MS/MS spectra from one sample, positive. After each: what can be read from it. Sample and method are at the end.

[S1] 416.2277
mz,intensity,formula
80.9479,48,
81.0700,112,C6H9+
84.0809,129,C5H10N+
85.1010,51,C6H13+
99.0440,57,C5H7O2+
100.1117,47,C6H14N+
111.0441,57,C6H7O2+
115.0393,52,C5H7O3+
123.1169,396,C9H15+
145.0497,204,C6H9O4+
159.0652,173,C7H11O4+
195.9264,47,
202.1077,999,C9H16NO4+
203.1112,87,
216.1230,484,C10H18NO4+
228.1227,71,C11H18NO4+ loss of C9H16O4
390.2494,48,
416.2277,354,precursor
Result: Likely formula C20H33NO8 ([M+H]+, ion C20H34NO8+). Elutes at 152 s.

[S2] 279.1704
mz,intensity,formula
80.9480,42,
86.0965,118,C5H12N+ loss of C10H11NO3
97.0648,29,
115.0755,32,
120.0809,999,C8H10N+ loss of C7H13NO3
121.0842,83,
132.1020,29,C6H14NO2+ loss of C9H9NO
149.0236,34,
233.1644,34,C14H21N2O+ loss of CH2O2
279.1693,48,precursor
Result: H-Phe-Leu-OH, C15H22N2O3, [M+H]+, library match (level 2). SMILES CC(C)CC(NC(=O)C(N)Cc1ccccc1)C(=O)O Could also be Phenylalanylisoleucine (CCC(C)C(NC(=O)C(N)Cc1ccccc1)C(=O)O). Compound class: Organic acids and derivatives / Carboxylic acids and derivatives. Elutes at 154 s.

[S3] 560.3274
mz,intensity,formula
69.0338,94,C4H5O+
73.0286,77,C3H5O2+
83.0492,101,C5H7O+
87.0441,323,C4H7O2+
89.0597,999,C4H9O2+
99.0441,377,C5H7O2+
111.0440,191,C6H7O2+
125.0599,60,C7H9O2+
129.0543,38,
131.0706,58,C6H11O3+
133.0861,518,C6H13O3+
155.0705,163,C8H11O3+
173.0810,95,C8H13O4+
175.8997,39,
177.1124,96,C8H17O4+
243.1221,41,C12H19O5+
281.9862,41,
305.1584,57,
Result: Likely formula C24H46O13 ([M+NH4]+, ion C24H50NO13+). Elutes at 159 s.

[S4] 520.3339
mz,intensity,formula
87.0441,97,C4H7O2+
89.0597,999,C4H9O2+
90.0630,40,
131.0706,33,C6H11O3+
133.0861,623,C6H13O3+
134.0896,40,
177.1122,134,C8H17O4+
503.3062,24,C22H47O12+ loss of NH3
Result: Putatively undecaethylene glycol (C22H46O12, [M+NH4]+): OCCOCCOCCOCCOCCOCCOCCOCCOCCOCCOCCO. (Organic oxygen compounds > Organooxygen compounds). Elutes at 160 s.

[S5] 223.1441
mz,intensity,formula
72.0810,81,C4H10N+ loss of C8H9NO2
82.0653,263,C5H8N+ loss of C7H11NO2
84.0809,411,C5H10N+ loss of C7H9NO2
108.0444,794,C6H6NO+ loss of C6H13NO
113.9638,385,
137.9643,152,
141.9588,459,
150.0550,131,C8H8NO2+ loss of C4H11N
155.9748,396,
156.9825,136,
159.9691,284,
164.1071,989,C10H14NO+ loss of C2H5NO
165.0548,103,
177.9565,275,
181.1337,999,C10H17N2O+ loss of C2H2O
182.1369,98,
200.9728,307,
223.1438,428,precursor
Result: Ion formula C12H19N2O2+; adduct and structure open. Elutes at 161 s.

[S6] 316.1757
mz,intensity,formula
97.0284,42,C5H5O2+
109.0285,42,C6H5O2+
137.0964,21,
154.1226,131,C9H16NO+ loss of C6H10O5
166.1227,519,C10H16NO+ loss of C5H10O5
167.1259,61,
250.1436,222,C14H20NO3+ loss of CH6O3
251.1473,41,
262.1436,999,C15H20NO3+ loss of 3 H2O
263.1470,183,
280.1541,332,C15H22NO4+ loss of 2 H2O
281.1575,72,
298.1647,561,C15H24NO5+ loss of H2O
299.1681,105,
Result: Likely formula C15H25NO6 ([M+H]+, ion C15H26NO6+). Elutes at 162 s.
Structure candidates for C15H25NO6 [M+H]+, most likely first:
  O=C(CN1CC2(CCCCC2)CC1=O)C(O)C(O)C(O)CO (in silico): 0.15
  not listed: 0.85

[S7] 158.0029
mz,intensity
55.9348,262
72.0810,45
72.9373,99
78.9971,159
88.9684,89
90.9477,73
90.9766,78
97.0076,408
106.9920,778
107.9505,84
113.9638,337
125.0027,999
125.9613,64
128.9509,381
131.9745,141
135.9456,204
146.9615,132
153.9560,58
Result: Unassigned. Elutes at 162 s.

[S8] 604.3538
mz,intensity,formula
69.0337,91,C4H5O+
73.0650,37,
83.0493,86,C5H7O+
87.0441,324,C4H7O2+
89.0597,999,C4H9O2+
90.0631,38,
99.0440,259,C5H7O2+
111.0441,134,C6H7O2+
125.0598,90,C7H9O2+
131.0703,47,C6H11O3+
133.0861,504,C6H13O3+
134.0899,39,
137.0603,37,
155.0700,172,C8H11O3+
173.0809,72,C8H13O4+
177.1122,92,C8H17O4+
199.0972,37,
219.1230,40,
Result: Likely formula C26H50O14 ([M+NH4]+, ion C26H54NO14+). Elutes at 163 s.

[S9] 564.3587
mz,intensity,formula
87.0441,111,C4H7O2+
89.0597,999,C4H9O2+
90.0630,42,
131.0705,34,C6H11O3+
133.0861,555,C6H13O3+
134.0893,42,
177.1122,104,C8H17O4+
Result: [M+NH4]+, C24H50O13, OCCOCCOCCOCCOCCOCCOCCOCCOCCOCCOCCOCCO, dodecaethylene glycol [level 2]. Elutes at 164 s.

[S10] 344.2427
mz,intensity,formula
70.0654,20,
81.0699,102,C6H9+
84.0809,64,C5H10N+
86.0964,33,
90.0913,98,C4H12NO+
115.0391,73,C5H7O3+
123.1169,270,C9H15+
124.1203,29,
130.1228,999,C7H16NO+
131.1261,99,
156.1384,57,C9H18NO+ loss of C9H16O4
185.1651,43,
196.1335,26,
222.1486,36,
250.1435,24,
344.2430,439,precursor
Result: Likely formula C18H33NO5 ([M+H]+, ion C18H34NO5+). Elutes at 165 s.

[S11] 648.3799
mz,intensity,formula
69.0338,164,C4H5O+
73.0286,64,C3H5O2+
83.0492,76,C5H7O+
87.0441,407,C4H7O2+
89.0597,999,C4H9O2+
90.0630,51,
91.8884,41,
95.0493,49,C6H7O+
99.0441,349,C5H7O2+
111.0442,119,C6H7O2+
125.0599,76,C7H9O2+
131.0704,62,C6H11O3+
133.0861,535,C6H13O3+
134.0893,35,
155.0703,177,C8H11O3+
173.0809,67,C8H13O4+
177.1122,93,C8H17O4+
199.0967,38,
Result: Likely formula C28H54O15 ([M+NH4]+, ion C28H58NO15+). Elutes at 165 s.
Structure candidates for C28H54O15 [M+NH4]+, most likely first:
  OCCOCCOCCOCCOCCOCCOC1COC2C(OCCOCCOCCOCCOCCO)COC12 (in silico): 0.14
  not listed: 0.86

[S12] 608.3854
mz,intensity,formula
87.0441,128,C4H7O2+
89.0597,999,C4H9O2+
90.0632,35,
131.0702,34,
133.0861,563,C6H13O3+
134.0895,31,
175.0966,23,
177.1123,117,C8H17O4+
Result: Level 3: C26H54O14 | [M+NH4]+ | HO-PEG13-OH or isomer | OCCOCCOCCOCCOCCOCCOCCOCCOCCOCCOCCOCCOCCO. Elutes at 167 s.

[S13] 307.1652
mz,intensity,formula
124.0758,30,
126.0916,41,C7H12NO+ loss of C9H11NO3
136.0760,105,C8H10NO+ loss of C8H13NO3
138.0916,329,C8H12NO+ loss of C8H11NO3
139.0949,27,
152.0707,175,C8H10NO2+ loss of C8H13NO2
164.0705,999,C9H10NO2+ loss of C7H13NO2
165.0740,103,
170.0813,53,C8H12NO3+ loss of C8H11NO
182.0815,245,C9H12NO3+ loss of C7H11NO
183.0850,22,
289.1547,21,
307.1649,31,precursor
Result: Ion formula C16H23N2O4+; adduct and structure open. Elutes at 169 s.

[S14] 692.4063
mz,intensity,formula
69.0339,99,C4H5O+
73.0286,50,C3H5O2+
87.0441,274,C4H7O2+
89.0597,999,C4H9O2+
91.8880,73,
99.0440,321,C5H7O2+
111.0443,121,C6H7O2+
115.0142,46,
131.0706,81,C6H11O3+
133.0861,504,C6H13O3+
155.0704,219,C8H11O3+
177.1124,101,C8H17O4+
199.0973,53,C10H15O4+
235.1101,46,
243.1227,48,C12H19O5+
261.8275,54,
313.9430,48,
663.6691,58,
Result: Likely formula C30H58O16 ([M+NH4]+, ion C30H62NO16+). Elutes at 170 s.

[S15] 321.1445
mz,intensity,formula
86.0966,113,C5H12N+
119.9510,68,
135.8694,54,
135.9872,53,
136.0761,82,C8H10NO+ loss of C8H11NO4
166.1223,64,C10H16NO+ loss of C6H5NO4
190.2451,56,
210.1875,54,
243.1124,205,C14H15N2O2+ loss of C2H6O3
257.1282,131,C15H17N2O2+ loss of CH2O2 + H2O
258.1126,344,C15H16NO3+ loss of CH5NO2
259.1161,83,
272.9789,57,
274.1440,56,
285.1233,999,C16H17N2O3+ loss of 2 H2O
286.1260,139,
303.1339,158,C16H19N2O4+ loss of H2O
304.1178,148,C16H18NO5+ loss of NH3
Result: Likely formula C16H20N2O5 ([M+H]+, ion C16H21N2O5+). Elutes at 180 s.

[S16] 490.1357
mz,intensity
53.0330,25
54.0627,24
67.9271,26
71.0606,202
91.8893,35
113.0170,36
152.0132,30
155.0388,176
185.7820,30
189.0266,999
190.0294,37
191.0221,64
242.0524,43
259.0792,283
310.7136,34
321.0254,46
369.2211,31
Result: No confident match or formula. Elutes at 182 s.

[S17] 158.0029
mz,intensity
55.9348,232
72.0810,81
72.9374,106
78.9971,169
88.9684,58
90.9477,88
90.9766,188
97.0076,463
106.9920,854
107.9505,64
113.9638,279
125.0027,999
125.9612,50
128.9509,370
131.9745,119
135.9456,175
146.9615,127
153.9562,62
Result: Unknown. Elutes at 183 s.

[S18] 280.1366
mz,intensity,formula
82.9448,31,
88.0757,319,C4H10NO+ loss of C11H12OS
90.9765,35,
91.8895,20,
114.0915,19,C6H12NO+ loss of C9H10OS
117.0699,35,C9H9+ loss of C6H13NO2S
128.1071,192,C7H14NO+ loss of C8H8OS
137.0424,18,C8H9S+ loss of C7H13NO2
146.0727,37,
154.1225,81,
165.0733,807,C10H13S+ loss of C5H9NO2
166.0766,92,
166.1224,21,
167.0689,17,
193.0687,35,C11H13OS+ loss of C4H9NO
246.1490,17,
264.1588,49,
280.1364,999,precursor
Result: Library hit: 2-Methyl-4'-(methylthio)-2-morpholinopropiophenone; C15H21NO2S; [M+H]+; CSc1ccc(C(=O)C(C)(C)N2CCOCC2)cc1. Elutes at 185 s.

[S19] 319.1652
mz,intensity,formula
124.0758,43,C7H10NO+ loss of C10H13NO3
132.0810,22,
148.0758,950,C9H10NO+ loss of C8H13NO3
149.0790,92,
149.0838,22,
166.0863,999,C9H12NO2+ loss of C8H11NO2
167.0896,101,
176.0708,37,
194.0815,514,C10H12NO3+ loss of C7H11NO
195.0848,67,
231.1490,45,C14H19N2O+ loss of C3H4O3
259.1442,33,
273.1596,311,C16H21N2O2+ loss of CH2O2
274.1631,55,
291.1703,33,
301.1544,169,C17H21N2O3+ loss of H2O
302.1579,32,
319.1651,39,precursor
Result: Likely formula C17H22N2O4 ([M+H]+, ion C17H23N2O4+). Elutes at 192 s.

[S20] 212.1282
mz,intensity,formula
88.0758,168,C4H10NO+ loss of C7H8O2
93.0699,58,C7H9+ loss of C4H9NO3
95.0854,55,C7H11+ loss of C4H7NO3
97.0649,66,C6H9O+ loss of C5H9NO2
105.0336,153,C7H5O+ loss of C4H13NO2
107.0855,76,C8H11+ loss of C3H7NO3
124.0759,441,C7H10NO+ loss of C4H8O2
135.1171,60,C10H15+ loss of CH3NO3
137.0964,71,C9H13O+ loss of C2H5NO2
138.0916,78,C8H12NO+ loss of C3H6O2
149.0598,266,C9H9O2+ loss of C2H9NO
150.0629,56,
154.1226,134,C9H16NO+ loss of C2H2O2
166.0865,116,C9H12NO2+ loss of C2H6O
166.1227,999,C10H16NO+ loss of CH2O2
167.1264,115,
194.1179,91,C11H16NO2+ loss of H2O
212.1283,573,precursor
Result: Likely formula C11H17NO3 ([M+H]+, ion C11H18NO3+). Elutes at 193 s.

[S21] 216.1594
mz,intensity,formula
69.0702,119,C5H9+ loss of C6H13NO3
80.9479,167,
81.0700,53,C6H9+ loss of C5H13NO3
90.9767,37,
93.0699,60,C7H9+ loss of C4H13NO3
95.0855,42,C7H11+ loss of C4H11NO3
97.0649,89,C6H9O+ loss of C5H13NO2
107.0855,79,C8H11+ loss of C3H11NO3
135.1170,291,C10H15+ loss of CH7NO3
136.1205,39,
152.1434,239,C10H18N+ loss of CH2O2 + H2O
153.1275,164,C10H17O+ loss of CH5NO2
163.1116,57,C11H15O+ loss of 2 H2O + NH3
170.1540,98,C10H20NO+ loss of CH2O2
180.1384,147,C11H18NO+ loss of 2 H2O
181.1224,45,C11H17O2+ loss of H2O + NH3
198.1492,999,C11H20NO2+ loss of H2O
199.1526,119,
Result: Likely formula C11H21NO3 ([M+H]+, ion C11H22NO3+). Elutes at 194 s.
Structure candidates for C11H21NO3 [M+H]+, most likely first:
  11-amino-11-oxoundecanoic acid, NC(=O)CCCCCCCCCC(=O)O (in silico): 0.19
  11-amino-2-oxoundecanoic acid, NCCCCCCCCCC(=O)C(=O)O: 0.03
  not listed: 0.78

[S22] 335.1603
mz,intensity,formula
80.9480,91,
85.9499,75,
90.9767,97,
123.1162,74,C9H15+
137.0960,65,C9H13O+ loss of C8H10N2O4
180.1023,66,C10H14NO2+ loss of C7H9NO3
207.1132,119,C11H15N2O2+ loss of C6H8O3
229.1332,128,C14H17N2O+ loss of C3H6O4
243.1124,237,C14H15N2O2+ loss of C3H8O3
257.1285,999,C15H17N2O2+ loss of C2H6O3
258.1316,208,
285.1233,748,C16H17N2O3+ loss of CH6O2
286.1270,187,
303.1339,839,C16H19N2O4+ loss of CH4O
303.9673,65,
304.1368,161,
304.1521,511,
335.1613,83,precursor
Result: Likely formula C17H22N2O5 ([M+H]+, ion C17H23N2O5+). Elutes at 197 s.

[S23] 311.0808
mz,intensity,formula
68.0498,31,
92.0494,146,C6H6N+
108.0444,332,C6H6NO+
109.0478,20,
110.0600,21,C6H8NO+
127.0504,20,C5H7N2O2+ loss of C7H8N2O2S
154.0612,27,C6H8N3O2+ loss of C6H7NO2S
155.0690,48,
156.0114,680,C6H6NO2S+ loss of C6H9N3O2
156.0767,787,C6H10N3O2+ loss of C6H5NO2S
157.0148,48,
157.0799,54,
173.0585,23,
218.0229,121,C6H8N3O4S+ loss of C6H7N
230.0797,28,
245.1032,184,C12H13N4O2+ loss of H2O2S
246.1070,27,
311.0806,999,precursor
Result: Neutral formula C12H14N4O4S ([M+H]+); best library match Sulfadimethoxine, SMILES COc1cc(NS(=O)(=O)c2ccc(N)cc2)nc(OC)n1. Could also be Sulfadoxine (COc1ncnc(NS(=O)(=O)c2ccc(N)cc2)c1OC). (Benzenoids > Benzene and substituted derivatives). Elutes at 202 s.

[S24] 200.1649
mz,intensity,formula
67.0545,398,C5H7+ loss of C6H15NO2
69.0701,242,C5H9+ loss of C6H13NO2
71.0494,224,C4H7O+ loss of C7H15NO
81.0700,999,C6H9+ loss of C5H13NO2
85.0648,506,C5H9O+ loss of C6H13NO
95.0855,934,C7H11+ loss of C4H11NO2
115.9794,250,
119.0855,159,C9H11+ loss of C2H11NO2
128.1435,586,
128.9509,573,
131.9745,547,
135.9457,183,
146.9615,168,
147.1170,423,C11H15+ loss of 2 H2O + NH3
158.9611,239,
159.9694,178,
165.1274,307,C11H17O+ loss of H2O + NH3
183.1380,182,C11H19O2+ loss of NH3
Result: Ion formula C11H22NO2+; adduct and structure open. Elutes at 205 s.

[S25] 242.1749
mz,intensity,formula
86.0964,45,C5H12N+ loss of C8H12O3
95.0854,85,C7H11+ loss of C6H13NO3
100.1121,44,C6H14N+ loss of C7H10O3
105.0335,44,C7H5O+ loss of C6H19NO2
107.9669,49,
121.1012,40,C9H13+ loss of C4H11NO3
154.1227,999,C9H16NO+ loss of C4H8O2
155.1261,85,
159.9693,42,
161.1325,152,C12H17+ loss of CH7NO3
179.1431,75,C12H19O+ loss of CH5NO2
189.1279,34,
207.1381,44,C13H19O2+ loss of H2O + NH3
224.1280,285,
224.1644,78,C13H22NO2+ loss of H2O
225.1316,65,
225.1482,50,C13H21O3+ loss of NH3
226.1796,42,
Result: Ion formula C13H24NO3+; adduct and structure open. Elutes at 207 s.

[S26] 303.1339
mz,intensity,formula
80.9480,43,
86.0963,50,C5H12N+
90.9766,772,
95.0854,52,C7H11+
109.1011,46,C8H13+ loss of C8H6N2O4
134.0966,72,C9H12N+ loss of C7H7NO4
180.1019,121,C10H14NO2+ loss of C6H5NO2
211.0277,65,
229.1336,82,C14H17N2O+ loss of C2H2O3
236.9069,41,
240.1015,40,C15H14NO2+ loss of CH5NO2
243.1127,160,C14H15N2O2+ loss of C2H4O2
244.1166,49,
257.1282,522,C15H17N2O2+ loss of CH2O2
258.1320,114,
285.1232,999,C16H17N2O3+ loss of H2O
286.1270,175,
303.1345,190,precursor
Result: Likely formula C16H18N2O4 ([M+H]+, ion C16H19N2O4+). Elutes at 208 s.

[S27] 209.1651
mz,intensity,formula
60.0448,8,
69.0701,9,
72.0446,13,
72.0810,47,C4H10N+ loss of C8H11NO
82.0652,52,C5H8N+ loss of C7H13NO
84.0809,18,C5H10N+ loss of C7H11NO
86.0964,142,C5H12N+ loss of C7H9NO
94.0651,42,C6H8N+ loss of C6H13NO
128.1071,129,C7H14NO+ loss of C5H7N
129.1105,10,
136.1124,48,C9H14N+ loss of C3H7NO
150.1278,369,C10H16N+ loss of C2H5NO
151.1311,43,
153.1387,38,C9H17N2+ loss of C3H4O
167.1543,178,C10H19N2+ loss of C2H2O
168.1576,20,
192.1389,12,
209.1650,999,precursor
Result: Ion formula C12H21N2O+; adduct and structure open. Elutes at 211 s.

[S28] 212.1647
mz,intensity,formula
67.0545,148,C5H7+ loss of C7H15NO2
69.0701,252,C5H9+ loss of C7H13NO2
81.0700,250,C6H9+ loss of C6H13NO2
83.0856,390,C6H11+ loss of C6H11NO2
88.0757,125,C4H10NO+ loss of C8H12O
93.0699,276,C7H9+ loss of C5H13NO2
95.0855,160,C7H11+ loss of C5H11NO2
97.0648,174,C6H9O+ loss of C6H13NO
107.0856,218,C8H11+ loss of C4H11NO2
109.1012,129,C8H13+ loss of C4H9NO2
111.0804,139,C7H11O+ loss of C5H11NO
121.1013,133,C9H13+ loss of C3H9NO2
149.1326,586,C11H17+ loss of CH5NO2
166.1591,820,C11H20N+ loss of CH2O2
167.1432,185,C11H19O+ loss of CH3NO
184.1698,135,
194.1541,172,
212.1646,999,precursor
Result: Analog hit: Dodecanedioic acid | O=C(O)CCCCCCCCCCC(=O)O | [M+H-H2O]+ | delta -0.9840 | +HN -O. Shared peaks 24, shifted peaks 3. That gives C12H22NO2+. The scaffold is a hypothesis. Elutes at 211 s.

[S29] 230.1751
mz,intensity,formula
69.0701,66,C5H9+ loss of C7H15NO3
81.0700,74,C6H9+ loss of C6H15NO3
83.0856,86,C6H11+ loss of C6H13NO3
93.0699,75,C7H9+ loss of C5H15NO3
95.0855,40,C7H11+ loss of C5H13NO3
97.0649,62,C6H9O+ loss of C6H15NO2
107.0856,60,C8H11+ loss of C4H13NO3
111.0806,39,C7H11O+ loss of C5H13NO2
121.1012,45,C9H13+ loss of C3H11NO3
149.1326,245,C11H17+ loss of CH7NO3
166.1591,283,C11H20N+ loss of CH2O2 + H2O
167.1431,105,C11H19O+ loss of CH5NO2
167.1623,38,
177.1273,38,C12H17O+ loss of 2 H2O + NH3
184.1698,65,C11H22NO+ loss of CH2O2
194.1543,134,C12H20NO+ loss of 2 H2O
212.1646,999,C12H22NO2+ loss of H2O
213.1681,159,
Result: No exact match. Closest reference: Dodecanedioic acid, O=C(O)CCCCCCCCCCC(=O)O ([M+H]+ 231.1591), shifted by -0.9840 (+HN -O). (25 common, 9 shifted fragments) So [M+H]+ of C12H23NO3. The link is tentative. Elutes at 211 s.

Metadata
Organism: Homo sapiens
MS platform: Q Exactive
Study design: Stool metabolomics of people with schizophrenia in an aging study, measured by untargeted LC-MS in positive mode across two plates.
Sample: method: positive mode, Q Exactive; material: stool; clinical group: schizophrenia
Data set: Schizophrenia and aging study
Tags: Metabolomics, Stool, LC/MS
Accession: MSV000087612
